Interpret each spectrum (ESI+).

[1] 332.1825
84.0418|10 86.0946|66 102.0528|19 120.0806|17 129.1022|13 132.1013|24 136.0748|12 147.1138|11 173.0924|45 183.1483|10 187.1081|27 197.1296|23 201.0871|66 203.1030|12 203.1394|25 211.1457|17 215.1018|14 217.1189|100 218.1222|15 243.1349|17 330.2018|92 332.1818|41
C14H26N3O6+; most likely C14H25N3O6 as [M+H]+. No structure assigned. Elutes at 1.9 min.
Possible structures for C14H25N3O6 [M+H]+ (probability): Glu-Ala-Leu, CC(C)CC(NC(=O)C(C)NC(=O)C(N)CCC(=O)O)C(=O)O (0.07) | Glu-Ala-Ile, CCC(C)C(NC(=O)C(C)NC(=O)C(N)CCC(=O)O)C(=O)O (0.04) | something else (0.89)
Peaks: 120.0806: C8H10N+ | 129.1022: C6H13N2O+ | 132.1013: C6H14NO2+ | 136.0748: C8H10NO+ | 147.1138: C6H15N2O2+ | 173.0924: C7H13N2O3+ | 183.1483: C10H19N2O+ | 187.1081: C8H15N2O3+ | 197.1296: C10H17N2O2+ | 201.0871: C8H13N2O4+ | 203.1030: C8H15N2O4+ | 203.1394: C9H19N2O3+ | 215.1018: C9H15N2O4+ | 217.1189: C9H17N2O4+ | 243.1349: C11H19N2O4+ | 332.1818: C14H26N3O6+ (precursor)

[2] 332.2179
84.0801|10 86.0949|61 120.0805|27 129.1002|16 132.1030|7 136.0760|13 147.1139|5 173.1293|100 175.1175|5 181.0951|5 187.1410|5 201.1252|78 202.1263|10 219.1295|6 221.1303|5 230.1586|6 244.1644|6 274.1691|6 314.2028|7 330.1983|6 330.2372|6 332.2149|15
C15H30N3O5+; most likely C15H29N3O5 as [M+H]+. No structure assigned. Class: Carboxylic acids and derivatives. Elutes at 2.6 min.
Possible structures for C15H29N3O5 [M+H]+ (probability): Ser-Leu-Leu, CC(C)CC(NC(=O)C(CC(C)C)NC(=O)C(N)CO)C(=O)O (0.23) | Ser-Leu-Ile, CCC(C)C(NC(=O)C(CC(C)C)NC(=O)C(N)CO)C(=O)O (0.09) | Ser-Ile-Leu, CCC(C)C(NC(=O)C(N)CO)C(=O)NC(CC(C)C)C(=O)O (0.07) | Ser-Ile-Ile, CCC(C)C(NC(=O)C(NC(=O)C(N)CO)C(C)CC)C(=O)O (0.05) | something else (0.56)
Peaks: 84.0801: C5H10N+ | 120.0805: C8H10N+ | 132.1030: C6H14NO2+ | 136.0760: C8H10NO+ | 173.1293: C8H17N2O2+ | 201.1252: C12H15N3+• | 244.1644: C11H22N3O3+ | 332.2149: C15H30N3O5+ (precursor)

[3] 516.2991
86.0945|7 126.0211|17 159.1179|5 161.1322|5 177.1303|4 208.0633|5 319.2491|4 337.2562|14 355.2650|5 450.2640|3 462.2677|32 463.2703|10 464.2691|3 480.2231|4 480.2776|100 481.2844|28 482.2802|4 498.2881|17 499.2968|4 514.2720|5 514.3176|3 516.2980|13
[M+H]+ of C26H45NO7S. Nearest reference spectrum taurohyocholic acid, CC(CCC(=O)NCCS(=O)(=O)O)C1CCC2C3C(O)C(O)C4CC(O)CCC4(C)C3CCC12C; the fit is partial, so an isomer is as likely. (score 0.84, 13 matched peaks). Elutes at 4.0 min.
Peaks: 126.0211: C2H8NO3S+ | 462.2677: C26H40NO4S+ | 464.2691: C22H42NO7S+ | 480.2776: C26H42NO5S+ | 481.2844: C26H43NO5S+• | 498.2881: C26H44NO6S+ | 516.2980: C26H46NO7S+ (precursor)

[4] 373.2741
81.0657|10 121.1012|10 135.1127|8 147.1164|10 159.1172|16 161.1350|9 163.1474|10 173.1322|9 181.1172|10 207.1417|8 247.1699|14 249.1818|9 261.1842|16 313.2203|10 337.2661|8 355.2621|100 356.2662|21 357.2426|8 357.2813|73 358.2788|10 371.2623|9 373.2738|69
Ion formula C24H37O3+; adduct and structure open. Class: Steroids and steroid derivatives. Elutes at 6.0 min.
Peaks: 121.1012: C9H13+ | 147.1164: C11H15+ | 159.1172: C12H15+ | 163.1474: C12H19+ | 173.1322: C13H17+ | 247.1699: C16H23O2+ | 261.1842: C17H25O2+ | 355.2621: C24H35O2+ | 357.2426: C23H33O3+ | 373.2738: C24H37O3+ (precursor)

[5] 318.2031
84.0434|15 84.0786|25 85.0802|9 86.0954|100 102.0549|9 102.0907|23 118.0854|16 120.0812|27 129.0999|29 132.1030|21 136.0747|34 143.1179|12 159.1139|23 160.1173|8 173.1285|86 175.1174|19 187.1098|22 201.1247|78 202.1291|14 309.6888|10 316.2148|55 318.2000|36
C14H28N3O5+; most likely C14H27N3O5 as [M+H]+. No structure assigned. Class: Carboxylic acids and derivatives. Elutes at 2.2 min.
Peaks: 84.0434: C4H6NO+ | 86.0954: C5H12N+ | 102.0549: C4H8NO2+ | 102.0907: C5H12NO+ | 118.0854: C5H12NO2+ | 120.0812: C8H10N+ | 132.1030: C6H14NO2+ | 136.0747: C8H10NO+ | 143.1179: C7H15N2O+ | 173.1285: C8H17N2O2+ | 187.1098: C11H13N3+• | 201.1247: C9H17N2O3+ | 318.2000: C14H28N3O5+ (precursor)

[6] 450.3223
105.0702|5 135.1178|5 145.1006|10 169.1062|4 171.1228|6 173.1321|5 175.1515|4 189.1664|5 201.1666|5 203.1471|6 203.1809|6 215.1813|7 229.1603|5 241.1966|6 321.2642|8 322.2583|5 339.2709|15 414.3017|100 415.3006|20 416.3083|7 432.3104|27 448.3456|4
Glycoursodeoxycholic acid, CC(CCC(=O)NCC(=O)O)C1CCC2C3C(O)CC4CC(O)CCC4(C)C3CCC12C or a close isomer (C26H43NO5, [M+H]+). Class: Steroids and steroid derivatives. Elutes at 6.0 min.
Peaks: 105.0702: C8H9+ | 135.1178: C10H15+ | 145.1006: C11H13+ | 173.1321: C13H17+ | 241.1966: C18H25+ | 321.2642: C17H37O5+ | 322.2583: C16H36NO5+ | 414.3017: C26H40NO3+ | 432.3104: C26H42NO4+

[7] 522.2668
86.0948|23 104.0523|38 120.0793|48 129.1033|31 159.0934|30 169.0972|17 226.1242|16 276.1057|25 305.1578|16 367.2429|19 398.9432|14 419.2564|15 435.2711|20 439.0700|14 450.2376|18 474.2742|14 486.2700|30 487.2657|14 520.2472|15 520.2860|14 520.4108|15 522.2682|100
Unknown. Elutes at 4.5 min.

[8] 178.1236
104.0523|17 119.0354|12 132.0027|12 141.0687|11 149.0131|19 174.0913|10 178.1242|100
No confident match or formula. Elutes at 6.4 min.

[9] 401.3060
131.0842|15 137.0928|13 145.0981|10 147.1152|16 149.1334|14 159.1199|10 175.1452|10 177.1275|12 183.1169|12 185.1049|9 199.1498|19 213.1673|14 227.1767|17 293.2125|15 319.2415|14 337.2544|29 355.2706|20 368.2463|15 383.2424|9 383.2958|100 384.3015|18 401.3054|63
Ion formula C26H41O3+; adduct and structure open. Class: Steroids and steroid derivatives. Elutes at 6.6 min.
Peaks: 131.0842: C10H11+ | 149.1334: C11H17+ | 177.1275: C12H17O+ | 183.1169: C14H15+ | 293.2125: C18H29O3+ | 319.2415: C24H31+ | 337.2544: C24H33O+ | 383.2958: C26H39O2+ | 401.3054: C26H41O3+ (precursor)

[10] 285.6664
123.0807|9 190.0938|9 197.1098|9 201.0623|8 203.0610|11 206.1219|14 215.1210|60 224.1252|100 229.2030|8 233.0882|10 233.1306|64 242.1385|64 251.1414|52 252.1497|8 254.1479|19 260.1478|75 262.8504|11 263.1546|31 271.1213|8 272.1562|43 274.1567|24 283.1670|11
Unknown. Elutes at 5.1 min.

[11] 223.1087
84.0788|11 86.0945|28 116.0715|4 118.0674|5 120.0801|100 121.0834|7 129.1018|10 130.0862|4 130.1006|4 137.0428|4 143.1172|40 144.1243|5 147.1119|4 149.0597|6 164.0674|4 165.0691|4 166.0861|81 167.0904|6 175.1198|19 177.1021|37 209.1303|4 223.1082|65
Tentative: Glycyl-L-phenylalanine (C11H14N2O3, [M+H]+), C(c1ccccc1)C(NC(=O)CN)C(=O)O, or a close isomer. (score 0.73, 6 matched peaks). Elutes at 1.8 min.
Peaks: 120.0801: C8H10N+ | 149.0597: C9H9O2+ | 166.0861: C9H12NO2+ | 177.1021: C10H13N2O+ | 223.1082: C11H15N2O3+ (precursor)

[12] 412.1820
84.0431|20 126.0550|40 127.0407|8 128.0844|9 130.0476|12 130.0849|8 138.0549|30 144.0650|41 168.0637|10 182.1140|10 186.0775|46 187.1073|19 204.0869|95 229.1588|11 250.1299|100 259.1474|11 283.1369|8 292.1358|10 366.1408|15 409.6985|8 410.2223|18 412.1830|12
C16H30NO11+; most likely C16H29NO11 as [M+H]+. No structure assigned. Elutes at 1.6 min.
Possible structures for C16H29NO11 [M+H]+ (probability): CCOC1OC(CO)C(O)C(OC2OC(CO)C(O)C(O)C2O)C1NC(C)=O (in silico) (0.16) | CCOC1OC(CO)C(O)C(OC2OC(CO)C(O)C(O)C2NC(C)=O)C1O (0.03) | something else (0.81)
Peaks: 126.0550: C6H8NO2+ | 138.0549: C7H8NO2+ | 144.0650: C6H10NO3+ | 204.0869: C8H14NO5+ | 250.1299: C10H20NO6+ | 283.1369: C11H23O8+ | 366.1408: C14H24NO10+ | 412.1830: C16H30NO11+ (precursor)

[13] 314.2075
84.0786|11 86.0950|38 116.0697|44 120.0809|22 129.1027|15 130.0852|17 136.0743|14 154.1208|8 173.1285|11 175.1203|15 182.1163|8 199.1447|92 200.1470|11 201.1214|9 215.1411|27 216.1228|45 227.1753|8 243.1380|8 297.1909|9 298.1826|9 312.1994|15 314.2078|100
C15H28N3O4+; most likely C15H27N3O4 as [M+H]+. No structure assigned. Elutes at 2.1 min.
Peaks: 116.0697: C5H10NO2+ | 120.0809: C8H10N+ | 129.1027: C6H13N2O+ | 130.0852: C6H12NO2+ | 173.1285: C8H17N2O2+ | 182.1163: C10H16NO2+ | 199.1447: C10H19N2O2+ | 215.1411: C13H17N3+• | 216.1228: C10H18NO4+ | 227.1753: C12H23N2O2+ | 314.2078: C15H28N3O4+ (precursor)

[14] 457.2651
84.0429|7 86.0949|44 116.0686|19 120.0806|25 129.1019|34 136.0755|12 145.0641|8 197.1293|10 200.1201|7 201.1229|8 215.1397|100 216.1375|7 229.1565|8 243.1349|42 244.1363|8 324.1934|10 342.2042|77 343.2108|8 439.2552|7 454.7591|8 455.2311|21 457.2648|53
C21H37N4O7+; most likely C21H36N4O7 as [M+H]+. No structure assigned. Class: Carboxylic acids and derivatives. Elutes at 2.8 min.
Possible structures for C21H36N4O7 [M+H]+ (probability): CC(C)CC(NC(=O)C(N)CCC(=O)O)C(=O)NC(C(=O)N1CCCC1C(=O)O)C(C)C (in silico) (0.07) | CCC(C)C(NC(=O)C(N)CCC(=O)O)C(=O)NC(C(=O)N1CCCC1C(=O)O)C(C)C (in silico) (0.06) | something else (0.87)
Peaks: 120.0806: C8H10N+ | 129.1019: C6H13N2O+ | 136.0755: C8H10NO+ | 145.0641: C10H9O+ | 197.1293: C10H17N2O2+ | 201.1229: C9H17N2O3+ | 215.1397: C10H19N2O3+ | 216.1375: C14H18NO+ | 243.1349: C11H19N2O4+ | 439.2552: C21H35N4O6+ | 457.2648: C21H37N4O7+ (precursor)

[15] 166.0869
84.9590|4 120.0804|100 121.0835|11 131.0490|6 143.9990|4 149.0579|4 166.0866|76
[M+H]+, C9H11NO2, NC(Cc1ccccc1)C(=O)O, Phenylalanine [level 2] A positional isomer or stereoisomer could give the same spectrum. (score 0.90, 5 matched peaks). Elutes at 1.4 min.
Peaks: 120.0804: C8H10N+ | 131.0490: C9H7O+ | 166.0866: C9H12NO2+ (precursor)

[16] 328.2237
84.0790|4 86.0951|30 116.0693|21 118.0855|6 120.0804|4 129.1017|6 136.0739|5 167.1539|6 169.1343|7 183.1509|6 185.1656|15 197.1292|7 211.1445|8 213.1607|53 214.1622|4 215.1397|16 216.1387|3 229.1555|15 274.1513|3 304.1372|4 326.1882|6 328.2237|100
C16H30N3O4+; most likely C16H29N3O4 as [M+H]+. No structure assigned. Class: Carboxylic acids and derivatives. Elutes at 2.4 min.
Possible structures for C16H29N3O4 [M+H]+ (probability): Leu-Val-Pro, CC(C)CC(N)C(=O)NC(C(=O)N1CCCC1C(=O)O)C(C)C (0.06) | Ile-Val-Pro, CCC(C)C(N)C(=O)NC(C(=O)N1CCCC1C(=O)O)C(C)C (0.04) | Val-Leu-Pro, CC(C)CC(NC(=O)C(N)C(C)C)C(=O)N1CCCC1C(=O)O (0.03) | something else (0.87)
Peaks: 118.0855: C5H12NO2+ | 120.0804: C8H10N+ | 129.1017: C6H13N2O+ | 167.1539: C10H19N2+ | 169.1343: C9H17N2O+ | 185.1656: C10H21N2O+ | 197.1292: C10H17N2O2+ | 211.1445: C11H19N2O2+ | 213.1607: C11H21N2O2+ | 215.1397: C10H19N2O3+ | 216.1387: C14H18NO+ | 229.1555: C11H21N2O3+ | 328.2237: C16H30N3O4+ (precursor)

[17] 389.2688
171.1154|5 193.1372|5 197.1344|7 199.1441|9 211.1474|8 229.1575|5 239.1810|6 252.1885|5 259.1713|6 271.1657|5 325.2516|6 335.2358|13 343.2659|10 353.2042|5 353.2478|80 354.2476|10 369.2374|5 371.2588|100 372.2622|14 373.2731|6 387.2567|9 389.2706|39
Ion formula C24H37O4+; adduct and structure open. Class: Steroids and steroid derivatives. Elutes at 4.3 min.
Peaks: 211.1474: C16H19+ | 229.1575: C16H21O+ | 239.1810: C18H23+ | 325.2516: C23H33O+ | 335.2358: C24H31O+ | 353.2478: C24H33O2+ | 371.2588: C24H35O3+ | 389.2706: C24H37O4+ (precursor)

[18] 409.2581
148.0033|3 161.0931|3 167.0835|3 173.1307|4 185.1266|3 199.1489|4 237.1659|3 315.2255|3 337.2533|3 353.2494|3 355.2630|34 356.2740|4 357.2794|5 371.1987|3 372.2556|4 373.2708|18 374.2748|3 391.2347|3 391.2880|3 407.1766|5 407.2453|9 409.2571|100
No confident match or formula. Elutes at 5.8 min.

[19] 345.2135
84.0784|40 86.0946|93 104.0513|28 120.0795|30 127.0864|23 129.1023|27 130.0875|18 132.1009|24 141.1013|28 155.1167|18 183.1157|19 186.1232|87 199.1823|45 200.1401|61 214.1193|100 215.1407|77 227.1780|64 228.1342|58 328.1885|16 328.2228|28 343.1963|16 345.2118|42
C15H29N4O5+; most likely C15H28N4O5 as [M+H]+. No structure assigned. Elutes at 2.1 min.
Possible structures for C15H28N4O5 [M+H]+ (probability): Asn-Val-Ile, CCC(C)C(NC(=O)C(NC(=O)C(N)CC(N)=O)C(C)C)C(=O)O (0.07) | Asn-Val-Leu, CC(C)CC(NC(=O)C(NC(=O)C(N)CC(N)=O)C(C)C)C(=O)O (0.05) | Asn-Ile-Val, CCC(C)C(NC(=O)C(N)CC(N)=O)C(=O)NC(C(=O)O)C(C)C (0.03) | something else (0.85)
Peaks: 120.0795: C8H10N+ | 127.0864: C6H11N2O+ | 129.1023: C6H13N2O+ | 132.1009: C6H14NO2+ | 141.1013: C7H13N2O+ | 155.1167: C8H15N2O+ | 186.1232: C8H16N3O2+ | 200.1401: C9H18N3O2+ | 214.1193: C9H16N3O3+ | 215.1407: C13H17N3+• | 228.1342: C10H18N3O3+ | 328.1885: C15H26N3O5+ | 345.2118: C15H29N4O5+ (precursor)

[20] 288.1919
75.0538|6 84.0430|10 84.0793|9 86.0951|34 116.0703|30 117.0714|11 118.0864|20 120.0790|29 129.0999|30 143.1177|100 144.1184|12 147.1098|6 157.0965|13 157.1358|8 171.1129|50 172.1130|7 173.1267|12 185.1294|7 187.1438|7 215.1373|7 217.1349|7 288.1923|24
C13H26N3O4+; most likely C13H25N3O4 as [M+H]+. No structure assigned. Elutes at 2.1 min.
Possible structures for C13H25N3O4 [M+H]+ (probability): Gly-Ile-Val, CCC(C)C(NC(=O)CN)C(=O)NC(C(=O)O)C(C)C (0.17) | Gly-Leu-Val, CC(C)CC(NC(=O)CN)C(=O)NC(C(=O)O)C(C)C (0.09) | Gly-Val-Ile, CCC(C)C(NC(=O)C(NC(=O)CN)C(C)C)C(=O)O (0.03) | something else (0.71)
Peaks: 116.0703: C5H10NO2+ | 118.0864: C5H12NO2+ | 143.1177: C7H15N2O+ | 157.0965: C7H13N2O2+ | 171.1129: C8H15N2O2+ | 172.1130: C12H14N+ | 185.1294: C9H17N2O2+ | 187.1438: C9H19N2O2+ | 215.1373: C10H19N2O3+ | 217.1349: C13H17N2O+ | 288.1923: C13H26N3O4+ (precursor)

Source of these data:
Source: Mus musculus
Mass spectrometer: maXis
Preparation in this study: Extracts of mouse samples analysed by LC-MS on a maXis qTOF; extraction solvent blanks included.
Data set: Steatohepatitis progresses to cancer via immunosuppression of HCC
